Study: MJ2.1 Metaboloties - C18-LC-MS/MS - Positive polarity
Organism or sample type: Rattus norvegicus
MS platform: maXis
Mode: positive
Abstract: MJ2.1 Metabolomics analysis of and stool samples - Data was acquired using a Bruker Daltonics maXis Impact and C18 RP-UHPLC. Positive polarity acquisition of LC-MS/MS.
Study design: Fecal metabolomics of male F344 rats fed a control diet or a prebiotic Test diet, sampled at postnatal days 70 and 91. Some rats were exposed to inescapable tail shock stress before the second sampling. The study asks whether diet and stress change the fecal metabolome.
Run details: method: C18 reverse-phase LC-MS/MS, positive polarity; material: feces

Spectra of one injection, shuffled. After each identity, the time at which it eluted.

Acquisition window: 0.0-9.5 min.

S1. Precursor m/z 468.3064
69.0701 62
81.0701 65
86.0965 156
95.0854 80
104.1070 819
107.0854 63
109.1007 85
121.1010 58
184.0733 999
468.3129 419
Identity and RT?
lysophosphatidylcholine; LPC 14:0; C22H46NO7P; [M+H]+. Elutes at 5.7 min.
Peak assignments: 468.3129 = precursor | 184.0733 = C5H15NO4P+ | 121.1010 = C9H13+ | 109.1007 = C8H13+ | 107.0854 = C8H11+ | 104.1070 = C5H14NO+ | 95.0854 = C7H11+ | 86.0965 = C5H12N+ | 81.0701 = C6H9+ | 69.0701 = C5H9+

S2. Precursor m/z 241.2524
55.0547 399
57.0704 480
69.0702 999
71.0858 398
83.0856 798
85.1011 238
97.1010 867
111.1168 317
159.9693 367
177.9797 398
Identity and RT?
Ion formula C16H33O+; adduct and structure open. Elutes at 6.8 min.
Peak assignments: 111.1168 = C8H15+ | 97.1010 = C7H13+ | 85.1011 = C6H13+ | 83.0856 = C6H11+ | 71.0858 = C5H11+ | 69.0702 = C5H9+ | 57.0704 = C4H9+ | 55.0547 = C4H7+

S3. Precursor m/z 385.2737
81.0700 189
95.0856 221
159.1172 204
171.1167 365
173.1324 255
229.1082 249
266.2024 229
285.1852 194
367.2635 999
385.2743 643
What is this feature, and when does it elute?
Level 3: related to the [M+H-2H2O]+ ion of 1beta,3alpha,7alpha-Trihydroxy-5beta-cholan-24-oic Acid, CC(CCC(=O)O)C1CCC2C3C(O)CC4CC(O)CC(O)C4(C)C3CCC12C, with +C (+12.0000 Da). That gives C25H37O3+. Treat the relationship as a lead only. Elutes at 5.1 min.
Peak assignments: 385.2743 = precursor | 367.2635 = C25H35O2+ (loss of H2O) | 285.1852 = C19H25O2+ | 266.2024 = C20H26+• | 173.1324 = C13H17+ | 171.1167 = C13H15+ | 159.1172 = C12H15+ | 95.0856 = C7H11+

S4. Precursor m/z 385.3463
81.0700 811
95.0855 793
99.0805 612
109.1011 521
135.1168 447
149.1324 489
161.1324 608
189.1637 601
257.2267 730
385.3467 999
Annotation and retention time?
Ion formula C27H45O+; adduct and structure open. Class: Steroids and steroid derivatives. Elutes at 6.1 min.
Peak assignments: 385.3467 = precursor | 257.2267 = C19H29+ | 189.1637 = C14H21+ | 161.1324 = C12H17+ | 149.1324 = C11H17+ | 135.1168 = C10H15+ | 109.1011 = C8H13+ | 99.0805 = C6H11O+ | 95.0855 = C7H11+ | 81.0700 = C6H9+

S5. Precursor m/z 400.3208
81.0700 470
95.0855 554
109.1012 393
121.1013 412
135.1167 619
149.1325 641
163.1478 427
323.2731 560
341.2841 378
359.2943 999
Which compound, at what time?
Ion formula C26H42NO2+; adduct and structure open. Class: Steroids and steroid derivatives. Elutes at 6.7 min.
Peak assignments: 359.2943 = C24H39O2+ (loss of C2H3N) | 341.2841 = C24H37O+ (loss of C2H5NO) | 323.2731 = C24H35+ (loss of C2H7NO2) | 163.1478 = C12H19+ | 149.1325 = C11H17+ | 135.1167 = C10H15+ | 121.1013 = C9H13+ | 109.1012 = C8H13+ | 95.0855 = C7H11+ | 81.0700 = C6H9+

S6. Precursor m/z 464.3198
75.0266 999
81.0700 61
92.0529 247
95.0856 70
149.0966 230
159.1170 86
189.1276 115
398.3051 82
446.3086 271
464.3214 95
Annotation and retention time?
Ion formula probably C27H46NO3S+. Elutes at 5.4 min.
Peak assignments: 464.3214 = precursor | 446.3086 = C27H44NO2S+ (loss of H2O) | 398.3051 = C26H40NO2+ (loss of CH6OS) | 189.1276 = C13H17O+ | 159.1170 = C12H15+ | 149.0966 = C10H13O+ | 95.0856 = C7H11+ | 92.0529 = C3H10NS+ | 81.0700 = C6H9+ | 75.0266 = C3H7S+

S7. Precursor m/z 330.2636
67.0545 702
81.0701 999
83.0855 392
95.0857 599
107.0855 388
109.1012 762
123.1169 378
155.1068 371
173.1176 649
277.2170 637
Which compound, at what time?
Ion formula C18H36NO4+; adduct and structure open. Elutes at 5.4 min.
Peak assignments: 277.2170 = C18H29O2+ (loss of 2 H2O + NH3) | 173.1176 = C9H17O3+ | 155.1068 = C9H15O2+ | 123.1169 = C9H15+ | 109.1012 = C8H13+ | 107.0855 = C8H11+ | 95.0857 = C7H11+ | 83.0855 = C6H11+ | 81.0701 = C6H9+ | 67.0545 = C5H7+

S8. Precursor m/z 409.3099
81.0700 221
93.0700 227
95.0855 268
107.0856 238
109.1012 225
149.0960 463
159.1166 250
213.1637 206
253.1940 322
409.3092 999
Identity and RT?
Ion formula probably C28H41O2+. Another ion of the same compound would help confirm this. Elutes at 5.9 min.
Peak assignments: 409.3092 = precursor | 253.1940 = C19H25+ | 213.1637 = C16H21+ | 159.1166 = C12H15+ | 149.0960 = C10H13O+ | 109.1012 = C8H13+ | 107.0856 = C8H11+ | 95.0855 = C7H11+ | 93.0700 = C7H9+ | 81.0700 = C6H9+

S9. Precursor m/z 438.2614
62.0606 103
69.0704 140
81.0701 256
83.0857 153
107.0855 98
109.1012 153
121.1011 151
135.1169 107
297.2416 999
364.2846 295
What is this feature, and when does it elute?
Level 3: LPE 15:1 | C20H40NO7P | [M+H]+. Elutes at 5.4 min.
Peak assignments: 297.2416 = C18H33O3+ | 135.1169 = C10H15+ | 121.1011 = C9H13+ | 109.1012 = C8H13+ | 107.0855 = C8H11+ | 83.0857 = C6H11+ | 81.0701 = C6H9+ | 69.0704 = C5H9+ | 62.0606 = C2H8NO+

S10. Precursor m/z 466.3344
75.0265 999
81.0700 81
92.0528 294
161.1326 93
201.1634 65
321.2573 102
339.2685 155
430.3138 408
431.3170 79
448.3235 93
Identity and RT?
Ion C27H48NO3S+, likely [M+H]+ of C27H47NO3S; structure open. Class: Steroids and steroid derivatives. Elutes at 5.3 min.
Possible structures for C27H47NO3S [M+H]+ (probability): CSCCNC(=O)CCC(C)C1CCC2C3CCC4CC(O)CCC4(C)C3CC(O)C12C 0.16 | CSCCNC(=O)CCC(C)C1CCC2C3C(O)CC4CC(O)CCC4(C)C3CCC12C 0.11 | CSCCNC(=O)CCC(C)C1CCC2C3CC(O)C4CC(O)CCC4(C)C3CCC12C (in silico) 0.03 | none of these 0.70
Peak assignments: 448.3235 = C27H46NO2S+ (loss of H2O) | 430.3138 = C27H44NOS+ (loss of 2 H2O) | 339.2685 = C24H35O+ | 321.2573 = C24H33+ | 201.1634 = C15H21+ | 161.1326 = C12H17+ | 92.0528 = C3H10NS+ | 81.0700 = C6H9+ | 75.0265 = C3H7S+

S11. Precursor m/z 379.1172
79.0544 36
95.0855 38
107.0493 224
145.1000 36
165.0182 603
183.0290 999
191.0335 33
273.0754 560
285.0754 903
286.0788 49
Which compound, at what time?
Ion C22H19O6+, likely [M+H]+ of C22H18O6; structure open. Class: Diarylheptanoids. Elutes at 5.2 min.
Possible structures for C22H18O6 [M+H]+ (probability): Phelligrin A, O=C1CC(c2ccc(O)cc2)Oc2cc(O)c(Cc3ccccc3O)c(O)c21 0.13 | O=C1CC(c2ccc(O)cc2)Oc2c(Cc3ccccc3O)c(O)cc(O)c21 (in silico) 0.04 | none of these 0.83
Peak assignments: 285.0754 = C16H13O5+ (loss of C6H6O) | 273.0754 = C15H13O5+ | 183.0290 = C8H7O5+ | 165.0182 = C8H5O4+ | 107.0493 = C7H7O+

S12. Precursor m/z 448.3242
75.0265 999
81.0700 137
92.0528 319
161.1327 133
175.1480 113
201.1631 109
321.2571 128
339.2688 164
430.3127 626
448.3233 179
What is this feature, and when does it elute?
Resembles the [M+H-H2O]+ spectrum of Met-CDCA (CSCCC(NC(=O)CCC(C)C1CCC2C3C(O)CC4CC(O)CCC4(C)C3CCC12C)C(=O)O, m/z 506.3299); the precursor differs by -C2H2O2. That gives C27H46NO2S+. The link is tentative. Elutes at 5.3 min.
Peak assignments: 448.3233 = precursor | 430.3127 = C27H44NOS+ (loss of H2O) | 339.2688 = C24H35O+ | 321.2571 = C24H33+ | 201.1631 = C15H21+ | 175.1480 = C13H19+ | 161.1327 = C12H17+ | 92.0528 = C3H10NS+ | 81.0700 = C6H9+ | 75.0265 = C3H7S+

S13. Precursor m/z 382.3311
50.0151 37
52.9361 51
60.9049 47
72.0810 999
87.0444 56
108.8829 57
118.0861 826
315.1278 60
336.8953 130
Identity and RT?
Ion C23H44NO3+, likely [M+H]+ of C23H43NO3; structure open. Class: Carboxylic acids and derivatives. Elutes at 7.9 min.
Peak assignments: 118.0861 = C5H12NO2+ | 87.0444 = C4H7O2+ | 72.0810 = C4H10N+

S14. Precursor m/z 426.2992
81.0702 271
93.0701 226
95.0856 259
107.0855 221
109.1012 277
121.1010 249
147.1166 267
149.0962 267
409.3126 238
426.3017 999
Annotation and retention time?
Ion formula C27H40NO3+; adduct and structure open. Elutes at 5.1 min.
Peak assignments: 426.3017 = precursor | 149.0962 = C10H13O+ | 147.1166 = C11H15+ | 121.1010 = C9H13+ | 109.1012 = C8H13+ | 107.0855 = C8H11+ | 95.0856 = C7H11+ | 93.0701 = C7H9+ | 81.0702 = C6H9+

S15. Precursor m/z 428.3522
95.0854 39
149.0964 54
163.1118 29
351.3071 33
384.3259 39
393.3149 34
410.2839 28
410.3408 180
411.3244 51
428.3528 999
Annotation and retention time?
Ion formula probably C28H46NO2+. Elutes at 6.3 min.
Peak assignments: 428.3528 = precursor | 411.3244 = C28H43O2+ (loss of NH3) | 410.3408 = C28H44NO+ (loss of H2O) | 393.3149 = C28H41O+ (loss of H2O + NH3) | 384.3259 = C26H42NO+ (loss of C2H4O) | 163.1118 = C11H15O+ | 149.0964 = C10H13O+ | 95.0854 = C7H11+

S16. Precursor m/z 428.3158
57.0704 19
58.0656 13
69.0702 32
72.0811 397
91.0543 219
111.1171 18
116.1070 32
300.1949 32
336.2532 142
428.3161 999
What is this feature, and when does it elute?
Ion formula C27H42NO3+; adduct and structure open. Elutes at 4.8 min.
Peak assignments: 428.3161 = precursor | 336.2532 = C20H34NO3+ (loss of C7H8) | 300.1949 = C19H26NO2+ | 116.1070 = C6H14NO+ | 111.1171 = C8H15+ | 91.0543 = C7H7+ | 72.0811 = C4H10N+ | 69.0702 = C5H9+ | 57.0704 = C4H9+

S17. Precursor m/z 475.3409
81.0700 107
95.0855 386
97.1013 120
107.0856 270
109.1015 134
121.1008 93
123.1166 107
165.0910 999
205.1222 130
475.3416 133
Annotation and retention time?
Ion formula C29H47O5+; adduct and structure open. Class: Prenol lipids. Elutes at 6.3 min.
Peak assignments: 475.3416 = precursor | 205.1222 = C13H17O2+ | 165.0910 = C10H13O2+ | 123.1166 = C9H15+ | 121.1008 = C9H13+ | 109.1015 = C8H13+ | 107.0856 = C8H11+ | 97.1013 = C7H13+ | 95.0855 = C7H11+ | 81.0700 = C6H9+

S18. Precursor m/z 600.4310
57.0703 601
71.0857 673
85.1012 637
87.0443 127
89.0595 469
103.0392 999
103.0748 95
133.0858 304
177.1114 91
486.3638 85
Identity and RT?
Ion C29H62NO11+, likely [M+NH4]+ of C29H58O11; structure open. Elutes at 6.5 min.
Possible structures for C29H58O11 [M+NH4]+ (probability): CCCCCCCCCCCOCCOCCOCCOCCOCCOCCOCCOCCOCC(=O)O (in silico) 0.19 | none of these 0.81
Peak assignments: 177.1114 = C8H17O4+ | 133.0858 = C6H13O3+ | 103.0748 = C5H11O2+ | 103.0392 = C4H7O3+ | 89.0595 = C4H9O2+ | 87.0443 = C4H7O2+ | 85.1012 = C6H13+ | 71.0857 = C5H11+ | 57.0703 = C4H9+

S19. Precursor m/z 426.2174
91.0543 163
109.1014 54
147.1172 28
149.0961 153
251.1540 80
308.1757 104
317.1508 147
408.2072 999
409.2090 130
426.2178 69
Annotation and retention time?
Ion C27H28N3O2+, likely [M+H]+ of C27H27N3O2; structure open. Elutes at 5.3 min.
Peak assignments: 426.2178 = precursor | 408.2072 = C27H26N3O+ (loss of H2O) | 317.1508 = C20H19N3O+• | 308.1757 = C19H22N3O+ | 251.1540 = C17H19N2+ | 149.0961 = C10H13O+ | 109.1014 = C8H13+ | 91.0543 = C7H7+

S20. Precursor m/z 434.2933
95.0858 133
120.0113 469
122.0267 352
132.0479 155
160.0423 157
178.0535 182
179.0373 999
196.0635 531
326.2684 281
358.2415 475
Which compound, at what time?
Ion C22H44NO5S+, likely [M+H]+ of C22H43NO5S; structure open. Class: Carboxylic acids and derivatives. Elutes at 6.7 min.
Possible structures for C22H43NO5S [M+H]+ (probability): CCCCCCCCCCCCCCCC(=O)NC(CSCC(O)CO)C(=O)O 0.50 | CCCCCCCCCCCCCCCC(=O)NC(CSC(CO)CO)C(=O)O 0.09 | none of these 0.41
Peak assignments: 358.2415 = C19H36NO3S+ (loss of C3H8O2) | 326.2684 = C19H36NO3+ | 196.0635 = C6H14NO4S+ | 179.0373 = C6H11O4S+ | 178.0535 = C6H12NO3S+ | 160.0423 = C6H10NO2S+ | 132.0479 = C5H10NOS+ | 122.0267 = C3H8NO2S+ | 120.0113 = C3H6NO2S+ | 95.0858 = C7H11+

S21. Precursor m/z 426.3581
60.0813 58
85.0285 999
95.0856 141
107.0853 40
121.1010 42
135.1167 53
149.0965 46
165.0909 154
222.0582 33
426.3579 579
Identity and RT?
Ion formula C25H48NO4+; adduct and structure open. Class: Fatty Acyls. Elutes at 6.6 min.
Peak assignments: 426.3579 = precursor | 165.0909 = C10H13O2+ | 149.0965 = C10H13O+ | 135.1167 = C10H15+ | 121.1010 = C9H13+ | 107.0853 = C8H11+ | 95.0856 = C7H11+ | 85.0285 = C4H5O2+ | 60.0813 = C3H10N+

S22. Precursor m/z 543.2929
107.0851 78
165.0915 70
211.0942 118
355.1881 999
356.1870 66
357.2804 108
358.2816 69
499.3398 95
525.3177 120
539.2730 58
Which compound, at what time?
Ion C29H44NaO8+, likely [M+Na]+ of C29H44O8; structure open. Elutes at 5.2 min.
Peak assignments: 357.2804 = C24H37O2+ | 355.1881 = C20H28NaO4+ | 211.0942 = C9H16NaO4+ | 165.0915 = C10H13O2+ | 107.0851 = C8H11+

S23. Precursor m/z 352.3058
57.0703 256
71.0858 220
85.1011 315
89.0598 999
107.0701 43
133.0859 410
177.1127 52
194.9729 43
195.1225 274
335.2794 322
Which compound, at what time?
Ion C18H42NO5+, likely [M+NH4]+ of C18H38O5; structure open. Class: Organooxygen compounds. Elutes at 6.2 min.
Possible structures for C18H38O5 [M+NH4]+ (probability): 2-[2-[2-(2-decoxyethoxy)ethoxy]ethoxy]ethanol, CCCCCCCCCCOCCOCCOCCOCCO 0.37 | 2-[2-[2-[2-(8-methylnonoxy)ethoxy]ethoxy]ethoxy]ethanol, CC(C)CCCCCCCOCCOCCOCCOCCO 0.05 | none of these 0.58
Peak assignments: 335.2794 = C18H39O5+ (loss of NH3) | 195.1225 = C8H19O5+ | 107.0701 = C4H11O3+ | 85.1011 = C6H13+ | 71.0858 = C5H11+ | 57.0703 = C4H9+

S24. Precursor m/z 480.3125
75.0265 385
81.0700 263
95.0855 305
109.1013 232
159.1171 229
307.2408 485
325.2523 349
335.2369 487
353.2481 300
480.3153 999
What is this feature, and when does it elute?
Ion C27H46NO4S+, likely [M+H]+ of C27H45NO4S; structure open. Class: Steroids and steroid derivatives. Elutes at 4.7 min.
Possible structures for C27H45NO4S [M+H]+ (probability): CSCCNC(=O)C=CC(C)C1CCC2C3C(O)C(O)C4CC(O)CCC4(C)C3CCC12C (in silico) 0.11 | CSCCNC(=O)CC=C(C)C1CCC2C3C(O)CC4CC(O)CCC4(C)C3CC(O)C12C (in silico) 0.04 | none of these 0.85
Peak assignments: 480.3153 = precursor | 353.2481 = C24H33O2+ | 335.2369 = C24H31O+ | 325.2523 = C23H33O+ | 159.1171 = C12H15+ | 109.1013 = C8H13+ | 95.0855 = C7H11+ | 81.0700 = C6H9+ | 75.0265 = C3H7S+

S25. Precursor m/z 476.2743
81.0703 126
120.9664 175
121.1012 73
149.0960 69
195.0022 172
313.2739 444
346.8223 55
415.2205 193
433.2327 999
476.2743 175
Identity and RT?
C21H44NO7P, [M+Na]+: LPE 16:0 or an isomer (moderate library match). (lysophosphatidylethanolamine). Elutes at 6.2 min.
Peak assignments: 476.2743 = precursor | 433.2327 = C19H39NaO7P+ (loss of C2H5N) | 415.2205 = C19H37NaO6P+ (loss of C2H7NO) | 313.2739 = C19H37O3+ | 195.0022 = C3H9NaO6P+

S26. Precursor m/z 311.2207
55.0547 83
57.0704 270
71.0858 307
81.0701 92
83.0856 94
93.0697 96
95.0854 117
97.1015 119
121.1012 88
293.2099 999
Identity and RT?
Ion formula probably C18H31O4+. Elutes at 6.0 min.
Peak assignments: 293.2099 = C18H29O3+ (loss of H2O) | 121.1012 = C9H13+ | 97.1015 = C7H13+ | 95.0854 = C7H11+ | 93.0697 = C7H9+ | 83.0856 = C6H11+ | 81.0701 = C6H9+ | 71.0858 = C5H11+ | 57.0704 = C4H9+ | 55.0547 = C4H7+

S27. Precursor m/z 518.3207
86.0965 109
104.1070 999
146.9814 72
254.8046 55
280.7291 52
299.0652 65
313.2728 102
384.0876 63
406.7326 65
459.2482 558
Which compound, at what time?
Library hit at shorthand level: LPC 16:0 | C24H50NO7P | [M+Na]+. The spectrum gives chain length, not branching or attachment site. Class: lysophosphatidylcholine. Elutes at 6.3 min.
Peak assignments: 459.2482 = C21H41NaO7P+ (loss of C3H9N) | 313.2728 = C19H37O3+ | 146.9814 = C2H5NaO4P+ | 104.1070 = C5H14NO+ | 86.0965 = C5H12N+

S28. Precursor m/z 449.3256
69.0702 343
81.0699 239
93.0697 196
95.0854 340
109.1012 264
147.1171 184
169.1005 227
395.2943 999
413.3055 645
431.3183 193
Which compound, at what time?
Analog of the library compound (CC(CCC(=O)O)C1CCC2C3C(=O)C(O)C4CC(O)CCC4(C)C3CCC12C); mass difference +42.0470, +C3H6. So [M+H]+ of C27H44O5. The scaffold is a hypothesis. Elutes at 5.0 min.
Peak assignments: 413.3055 = C27H41O3+ (loss of 2 H2O) | 395.2943 = C27H39O2+ (loss of 3 H2O) | 169.1005 = C13H13+ | 147.1171 = C11H15+ | 109.1012 = C8H13+ | 95.0854 = C7H11+ | 93.0697 = C7H9+ | 81.0699 = C6H9+

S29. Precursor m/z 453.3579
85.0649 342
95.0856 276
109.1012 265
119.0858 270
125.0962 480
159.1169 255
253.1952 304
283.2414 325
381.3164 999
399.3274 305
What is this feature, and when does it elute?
C27H48O5, [M+H]+: 5beta-Bufol or an isomer (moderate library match). CC(CCCC(C)(O)CO)C1CCC2C3C(O)CC4CC(O)CCC4(C)C3CC(O)C12C Could also be CC(CO)C(O)CCC(C)C1CCC2C3C(O)CC4CC(O)CCC4(C)C3CC(O)C12C. Belongs to Steroids and steroid derivatives. Elutes at 4.9 min.
Peak assignments: 399.3274 = C27H43O2+ (loss of 3 H2O) | 381.3164 = C27H41O+ (loss of H8O4) | 159.1169 = C12H15+ | 119.0858 = C9H11+ | 109.1012 = C8H13+ | 95.0856 = C7H11+

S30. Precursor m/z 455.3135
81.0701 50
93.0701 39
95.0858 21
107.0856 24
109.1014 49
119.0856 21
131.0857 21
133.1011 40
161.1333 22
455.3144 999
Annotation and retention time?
Ion formula C27H44NaO4+; adduct and structure open. Class: Steroids and steroid derivatives. Another ion of the same compound would help confirm this. Elutes at 5.1 min.
Peak assignments: 455.3144 = precursor | 161.1333 = C12H17+ | 133.1011 = C10H13+ | 131.0857 = C10H11+ | 119.0856 = C9H11+ | 109.1014 = C8H13+ | 107.0856 = C8H11+ | 95.0858 = C7H11+ | 93.0701 = C7H9+ | 81.0701 = C6H9+

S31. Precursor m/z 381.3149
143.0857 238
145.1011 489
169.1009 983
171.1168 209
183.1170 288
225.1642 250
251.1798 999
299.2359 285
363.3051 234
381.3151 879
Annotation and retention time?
Ion formula C27H41O+; adduct and structure open. Elutes at 5.6 min.
Peak assignments: 381.3151 = precursor | 363.3051 = C27H39+ (loss of H2O) | 299.2359 = C21H31O+ (loss of C6H10) | 251.1798 = C19H23+ | 225.1642 = C17H21+ | 183.1170 = C14H15+ | 171.1168 = C13H15+ | 169.1009 = C13H13+ | 145.1011 = C11H13+ | 143.0857 = C11H11+
